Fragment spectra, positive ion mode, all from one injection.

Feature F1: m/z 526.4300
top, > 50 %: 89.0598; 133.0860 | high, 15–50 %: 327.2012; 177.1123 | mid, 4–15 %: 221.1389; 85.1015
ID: Ion C27H60NO8+, likely [M+NH4]+ of C27H56O8; structure open. tR 333 s.
Possible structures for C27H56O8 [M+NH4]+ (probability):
CCCCCCCCCCCCCOCCOCCOCCOCCOCCOCCOCCO: 0.19
CCCCCCCCCCCC(C)OCCOCCOCCOCCOCCOCCOCCO (in silico): 0.10
not listed: 0.71
Peak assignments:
85.1015: C6H13+
327.2012: C14H31O8+

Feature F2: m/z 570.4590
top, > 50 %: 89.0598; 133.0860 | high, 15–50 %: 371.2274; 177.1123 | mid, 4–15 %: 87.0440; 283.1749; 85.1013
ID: Ion C29H64NO9+, likely [M+NH4]+ of C29H60O9; structure open. tR 333 s.
Possible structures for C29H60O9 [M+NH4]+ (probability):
CCCCCCCCCCCC(C)OCCOCCOCCOCCOCCOCCOCCOCCO: 0.26
CCCCCCCCCCCCCOCCOCCOCCOCCOCCOCCOCCOCCO: 0.14
CCCCCCCCCCC(CC)OCCOCCOCCOCCOCCOCCOCCOCCO (in silico): 0.04
CCCCCCC(CCCCCC)OCCOCCOCCOCCOCCOCCOCCOCCO (in silico): 0.03
not listed: 0.53
Peak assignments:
85.1013: C6H13+
87.0440: C4H7O2+
89.0598: C4H9O2+
133.0860: C6H13O3+
177.1123: C8H17O4+
283.1749: C12H27O7+
371.2274: C16H35O9+

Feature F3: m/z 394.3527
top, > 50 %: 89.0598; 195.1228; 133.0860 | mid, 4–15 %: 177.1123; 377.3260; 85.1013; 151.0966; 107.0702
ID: Ion C21H48NO5+, likely [M+NH4]+ of C21H44O5; structure open. tR 336 s.
Possible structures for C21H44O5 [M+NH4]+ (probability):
2-[2-[2-(2-tridecoxyethoxy)ethoxy]ethoxy]ethanol, CCCCCCCCCCCCCOCCOCCOCCOCCO: 0.13
2-[2-[2-(2-tridecan-7-yloxyethoxy)ethoxy]ethoxy]ethanol, CCCCCCC(CCCCCC)OCCOCCOCCOCCO: 0.06
CCCCCCCCCCCC(C)OCCOCCOCCOCCO (in silico): 0.04
not listed: 0.77
Peak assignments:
85.1013: C6H13+
107.0702: C4H11O3+
151.0966: C6H15O4+
195.1228: C8H19O5+
377.3260: C21H45O5+

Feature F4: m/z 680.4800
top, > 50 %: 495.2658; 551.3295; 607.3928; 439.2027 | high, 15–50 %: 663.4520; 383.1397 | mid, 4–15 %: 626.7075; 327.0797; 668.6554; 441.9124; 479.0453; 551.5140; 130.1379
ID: [M+NH4]+ of C42H63O4P: Tris(2,4-di-tert-butylphenyl)phosphate, CC(C)(C)c1ccc(OP(=O)(Oc2ccc(C(C)(C)C)cc2C(C)(C)C)Oc2ccc(C(C)(C)C)cc2C(C)(C)C)c(C(C)(C)C)c1, or an isomer much like it. Class: Organic phosphoric acids and derivatives. tR 339 s.
Possible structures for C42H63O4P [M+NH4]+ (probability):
Tris(2,4-di-tert-butylphenyl)phosphate, CC(C)(C)c1ccc(OP(=O)(Oc2ccc(C(C)(C)C)cc2C(C)(C)C)Oc2ccc(C(C)(C)C)cc2C(C)(C)C)c(C(C)(C)C)c1: 0.43
not listed: 0.57
Peak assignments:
383.1397: C22H24O4P+
439.2027: C26H32O4P+
495.2658: C30H40O4P+
551.3295: C34H48O4P+
607.3928: C38H56O4P+
663.4520: C42H64O4P+

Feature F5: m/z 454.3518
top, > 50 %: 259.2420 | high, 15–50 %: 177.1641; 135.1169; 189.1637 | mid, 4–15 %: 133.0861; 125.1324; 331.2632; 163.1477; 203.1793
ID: Ion C26H48NO5+, likely [M+NH4]+ of C26H44O5; structure open. tR 344 s.
Possible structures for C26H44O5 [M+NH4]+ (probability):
CC(C)C1=CC2CCC3C(C)(C(=O)OCCOCCOCCO)CCCC3(C)C2CC1 (in silico): 0.12
not listed: 0.88
Peak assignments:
125.1324: C9H17+
135.1169: C10H15+
163.1477: C12H19+
177.1641: C13H21+
189.1637: C14H21+
203.1793: C15H23+
259.2420: C19H31+

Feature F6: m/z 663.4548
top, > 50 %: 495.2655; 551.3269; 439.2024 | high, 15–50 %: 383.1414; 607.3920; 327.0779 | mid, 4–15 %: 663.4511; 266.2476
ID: Putatively Tris(2,4-di-tert-butylphenyl)phosphate (C42H63O4P, [M+H]+): CC(C)(C)c1ccc(OP(=O)(Oc2ccc(C(C)(C)C)cc2C(C)(C)C)Oc2ccc(C(C)(C)C)cc2C(C)(C)C)c(C(C)(C)C)c1. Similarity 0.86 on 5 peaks. tR 345 s.
Peak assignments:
383.1414: C22H24O4P+
439.2024: C26H32O4P+
495.2655: C30H40O4P+
551.3269: C34H48O4P+
607.3920: C38H56O4P+
663.4511: C42H64O4P+ (precursor)

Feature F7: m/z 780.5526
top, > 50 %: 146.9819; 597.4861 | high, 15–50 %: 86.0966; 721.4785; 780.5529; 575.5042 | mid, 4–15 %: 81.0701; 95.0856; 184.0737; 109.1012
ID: Ion C42H80NNaO8P+, likely [M+Na]+ of C42H80NO8P; structure open. tR 346 s.
Peak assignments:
81.0701: C6H9+
86.0966: C5H12N+
95.0856: C7H11+
109.1012: C8H13+
146.9819: C2H5NaO4P+
575.5042: C37H67O4+
721.4785: C39H71NaO8P+
780.5529: C42H80NNaO8P+ (precursor)

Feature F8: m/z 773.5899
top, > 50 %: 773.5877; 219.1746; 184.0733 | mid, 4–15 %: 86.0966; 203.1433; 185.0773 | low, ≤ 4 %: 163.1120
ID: Unassigned. tR 346 s.

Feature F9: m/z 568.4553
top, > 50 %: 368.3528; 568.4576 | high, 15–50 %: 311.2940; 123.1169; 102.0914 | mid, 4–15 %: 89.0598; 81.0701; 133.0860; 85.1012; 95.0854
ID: Ion C33H62NO6+, likely [M+H]+ of C33H61NO6; structure open. Class: Fatty Acyls. tR 347 s.
Possible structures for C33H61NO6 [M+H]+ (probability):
CCCCCCCCCCCCCCCCCC(=O)OCCN1C(C)(C)CC(OC(=O)CCC(=O)O)CC1(C)C (in silico): 0.22
not listed: 0.78
Peak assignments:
81.0701: C6H9+
85.1012: C6H13+
95.0854: C7H11+
102.0914: C5H12NO+
123.1169: C9H15+
311.2940: C20H39O2+
368.3528: C23H46NO2+
568.4576: C33H62NO6+ (precursor)

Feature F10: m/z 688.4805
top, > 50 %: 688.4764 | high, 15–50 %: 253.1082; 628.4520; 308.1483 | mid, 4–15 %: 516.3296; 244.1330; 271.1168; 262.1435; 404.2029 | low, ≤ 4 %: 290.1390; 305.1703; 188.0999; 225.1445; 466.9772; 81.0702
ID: Not annotated. tR 364 s.

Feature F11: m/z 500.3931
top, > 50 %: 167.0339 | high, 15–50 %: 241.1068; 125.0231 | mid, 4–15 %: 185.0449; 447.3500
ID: Unassigned. tR 366 s.

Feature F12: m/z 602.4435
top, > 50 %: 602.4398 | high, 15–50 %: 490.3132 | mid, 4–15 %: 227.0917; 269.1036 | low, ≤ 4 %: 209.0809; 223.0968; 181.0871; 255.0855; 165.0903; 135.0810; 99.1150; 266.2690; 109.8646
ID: Unknown. tR 368 s.

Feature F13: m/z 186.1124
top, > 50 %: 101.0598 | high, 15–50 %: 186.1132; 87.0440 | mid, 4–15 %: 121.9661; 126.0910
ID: The ion is C9H16NO3+. tR 386 s.
Peak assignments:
87.0440: C4H7O2+
101.0598: C5H9O2+
126.0910: C7H12NO+
186.1132: C9H16NO3+ (precursor)

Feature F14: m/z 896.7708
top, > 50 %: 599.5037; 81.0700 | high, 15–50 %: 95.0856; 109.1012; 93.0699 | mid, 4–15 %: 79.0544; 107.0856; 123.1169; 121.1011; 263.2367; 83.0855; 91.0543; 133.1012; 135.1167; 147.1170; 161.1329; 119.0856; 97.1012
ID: [M+NH4]+ of TG 54:6, C57H98O6 (rule-based lipid annotation). tR 394 s.
Peak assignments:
79.0544: C6H7+
81.0700: C6H9+
83.0855: C6H11+
91.0543: C7H7+
93.0699: C7H9+
95.0856: C7H11+
97.1012: C7H13+
107.0856: C8H11+
109.1012: C8H13+
119.0856: C9H11+
121.1011: C9H13+
123.1169: C9H15+
133.1012: C10H13+
135.1167: C10H15+
147.1170: C11H15+
161.1329: C12H17+
263.2367: C18H31O+
599.5037: C39H67O4+

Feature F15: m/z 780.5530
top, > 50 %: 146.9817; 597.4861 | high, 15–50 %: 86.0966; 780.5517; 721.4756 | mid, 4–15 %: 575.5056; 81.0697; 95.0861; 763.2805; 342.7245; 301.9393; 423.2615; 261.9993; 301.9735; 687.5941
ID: Ion C42H80NNaO8P+, likely [M+Na]+ of C42H80NO8P; structure open. tR 394 s.
Peak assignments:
81.0697: C6H9+
86.0966: C5H12N+
95.0861: C7H11+
146.9817: C2H5NaO4P+
575.5056: C37H67O4+
721.4756: C39H71NaO8P+
780.5517: C42H80NNaO8P+ (precursor)

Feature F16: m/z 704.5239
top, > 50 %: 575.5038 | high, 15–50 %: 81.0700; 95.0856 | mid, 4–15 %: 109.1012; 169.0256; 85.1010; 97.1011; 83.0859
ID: The ion is C38H75NO8P+. tR 395 s.
Peak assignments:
81.0700: C6H9+
83.0859: C6H11+
85.1010: C6H13+
95.0856: C7H11+
97.1011: C7H13+
109.1012: C8H13+
169.0256: C4H10O5P+
575.5038: C37H67O4+

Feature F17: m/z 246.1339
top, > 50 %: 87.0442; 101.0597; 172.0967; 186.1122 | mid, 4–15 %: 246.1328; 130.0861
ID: Ion C11H20NO5+, likely [M+H]+ of C11H19NO5; structure open. Class: Carboxylic acids and derivatives. tR 398 s.
Possible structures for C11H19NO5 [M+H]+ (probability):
CCC(=O)OCCN(CCOC(C)=O)C(C)=O (in silico): 0.14
CCC(=O)N(CCOC(C)=O)CCOC(C)=O (in silico): 0.05
not listed: 0.81
Peak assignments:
87.0442: C4H7O2+
101.0597: C5H9O2+
130.0861: C6H12NO2+
172.0967: C8H14NO3+
186.1122: C9H16NO3+
246.1328: C11H20NO5+ (precursor)

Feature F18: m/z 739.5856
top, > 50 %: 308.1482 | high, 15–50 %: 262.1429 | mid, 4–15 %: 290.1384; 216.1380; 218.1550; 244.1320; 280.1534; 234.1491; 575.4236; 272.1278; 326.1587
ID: Unknown. tR 398 s.

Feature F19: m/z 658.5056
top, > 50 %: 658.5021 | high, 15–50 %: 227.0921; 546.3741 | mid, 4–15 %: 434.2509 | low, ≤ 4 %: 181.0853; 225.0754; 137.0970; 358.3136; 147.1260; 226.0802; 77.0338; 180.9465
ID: Not annotated. tR 401 s.

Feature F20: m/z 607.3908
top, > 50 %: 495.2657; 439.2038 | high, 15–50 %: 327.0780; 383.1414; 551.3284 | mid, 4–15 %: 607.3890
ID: Ion C38H56O4P+, likely [M+H]+ of C38H55O4P; structure open. tR 405 s.
Possible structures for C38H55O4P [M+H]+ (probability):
CC(C)(C)c1ccc(OP(=O)(Oc2ccc(C(C)(C)C)cc2C(C)(C)C)Oc2ccc(C(C)(C)C)cc2C(C)(C)C)cc1 (in silico): 0.15
(2-tert-butylphenyl) bis(2,4-ditert-butylphenyl) phosphate, CC(C)(C)c1ccc(OP(=O)(Oc2ccccc2C(C)(C)C)Oc2ccc(C(C)(C)C)cc2C(C)(C)C)c(C(C)(C)C)c1: 0.14
not listed: 0.71
Peak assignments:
327.0780: C18H16O4P+
383.1414: C22H24O4P+
439.2038: C26H32O4P+
495.2657: C30H40O4P+
551.3284: C34H48O4P+
607.3890: C38H56O4P+ (precursor)

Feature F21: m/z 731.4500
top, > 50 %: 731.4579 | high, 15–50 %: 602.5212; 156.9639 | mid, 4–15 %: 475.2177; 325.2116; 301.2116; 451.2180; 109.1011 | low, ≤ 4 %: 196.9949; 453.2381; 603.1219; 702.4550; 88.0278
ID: Unknown. tR 408 s.

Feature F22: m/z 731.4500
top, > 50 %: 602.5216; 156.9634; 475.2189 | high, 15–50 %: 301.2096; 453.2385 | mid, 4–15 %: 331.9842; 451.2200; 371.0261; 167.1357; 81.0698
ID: No confident match or formula. tR 412 s.

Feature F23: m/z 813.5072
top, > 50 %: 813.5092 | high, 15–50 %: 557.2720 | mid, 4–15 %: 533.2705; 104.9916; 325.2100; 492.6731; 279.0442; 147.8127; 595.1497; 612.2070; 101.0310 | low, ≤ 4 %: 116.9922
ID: No confident match or formula. tR 414 s.

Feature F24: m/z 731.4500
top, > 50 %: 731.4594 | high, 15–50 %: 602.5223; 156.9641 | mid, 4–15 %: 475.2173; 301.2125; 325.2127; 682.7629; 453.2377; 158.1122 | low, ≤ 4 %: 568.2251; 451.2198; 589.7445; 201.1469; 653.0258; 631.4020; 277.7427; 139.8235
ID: Not annotated. tR 418 s.

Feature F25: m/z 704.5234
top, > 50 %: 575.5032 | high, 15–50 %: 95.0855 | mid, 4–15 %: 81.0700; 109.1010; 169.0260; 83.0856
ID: The ion is C38H75NO8P+. tR 426 s.
Peak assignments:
81.0700: C6H9+
83.0856: C6H11+
95.0855: C7H11+
109.1010: C8H13+
169.0260: C4H10O5P+
575.5032: C37H67O4+

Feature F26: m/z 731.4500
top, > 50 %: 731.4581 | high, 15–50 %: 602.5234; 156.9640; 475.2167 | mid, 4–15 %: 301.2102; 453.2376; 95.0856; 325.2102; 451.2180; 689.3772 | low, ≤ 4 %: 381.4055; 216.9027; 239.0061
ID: Unknown. tR 431 s.

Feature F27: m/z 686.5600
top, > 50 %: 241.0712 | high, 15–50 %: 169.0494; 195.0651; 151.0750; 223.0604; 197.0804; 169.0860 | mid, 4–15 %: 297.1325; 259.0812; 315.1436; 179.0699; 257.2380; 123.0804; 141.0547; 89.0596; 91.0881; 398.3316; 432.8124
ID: Unassigned. tR 433 s.

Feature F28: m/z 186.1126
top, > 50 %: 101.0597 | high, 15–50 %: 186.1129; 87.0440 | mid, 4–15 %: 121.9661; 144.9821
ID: The ion is C9H16NO3+. tR 434 s.
Peak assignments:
87.0440: C4H7O2+
101.0597: C5H9O2+
186.1129: C9H16NO3+ (precursor)

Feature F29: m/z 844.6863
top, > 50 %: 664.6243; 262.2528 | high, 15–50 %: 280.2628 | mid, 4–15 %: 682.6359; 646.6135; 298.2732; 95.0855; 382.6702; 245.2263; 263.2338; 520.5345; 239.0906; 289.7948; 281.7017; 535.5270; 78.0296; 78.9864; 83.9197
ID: Ion C48H94NO10+, likely [M+H]+ of C48H93NO10; structure open. tR 439 s.
Peak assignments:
95.0855: C7H11+
239.0906: C12H15O5+
245.2263: C18H29+
262.2528: C18H32N+
280.2628: C18H34NO+
298.2732: C18H36NO2+
646.6135: C42H80NO3+
664.6243: C42H82NO4+
682.6359: C42H84NO5+

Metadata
Sample origin: Zea mays
MS platform: Q-Exactive
Preparation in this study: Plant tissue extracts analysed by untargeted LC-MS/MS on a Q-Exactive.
Material: root
Time: time point T4
Treatment: uninoculated control
Study: Corn Time Laps II
Tags: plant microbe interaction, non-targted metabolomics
